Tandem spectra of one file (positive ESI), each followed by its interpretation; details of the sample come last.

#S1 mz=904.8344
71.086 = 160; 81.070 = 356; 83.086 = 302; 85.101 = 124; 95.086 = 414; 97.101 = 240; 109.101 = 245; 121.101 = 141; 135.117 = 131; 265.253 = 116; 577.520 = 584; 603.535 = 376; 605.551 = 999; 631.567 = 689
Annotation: [M+NH4]+ of TG 54:2, C57H106O6 (rule-based lipid annotation). tR 11.2 min. Energy setting: 30.
Fragment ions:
71.086 C5H11+
81.070 C6H9+
83.086 C6H11+
85.101 C6H13+
95.086 C7H11+
97.101 C7H13+
109.101 C8H13+
265.253 C18H33O+
577.520 C37H69O4+
603.535 C39H71O4+
605.551 C39H73O4+
631.567 C41H75O4+

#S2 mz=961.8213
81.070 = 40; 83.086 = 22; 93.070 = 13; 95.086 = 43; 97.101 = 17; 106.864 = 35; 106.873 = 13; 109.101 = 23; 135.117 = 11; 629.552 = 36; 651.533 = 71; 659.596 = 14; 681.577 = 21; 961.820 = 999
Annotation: Ion C61H110NaO6+, likely [M+Na]+ of C61H110O6; structure open. Likely class: Glycerolipids. Confidence 0.97. tR 11.2 min. Energy setting: 30.
Fragment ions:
81.070 C6H9+
83.086 C6H11+
93.070 C7H9+
95.086 C7H11+
97.101 C7H13+
109.101 C8H13+
629.552 C41H73O4+
651.533 C41H72NaO4+
961.820 C61H110NaO6+ (precursor)

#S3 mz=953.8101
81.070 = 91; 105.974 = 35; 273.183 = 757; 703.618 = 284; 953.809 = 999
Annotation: Not annotated. tR 11.2 min. Energy setting: 30.

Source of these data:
Organism or sample type: Arabidopsis thaliana
Instrument: Thermo Q Exactive HF hybrid Orbitrap
This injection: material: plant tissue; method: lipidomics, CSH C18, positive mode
Data set: Arabidopsis Nit1 knockout metabolomics
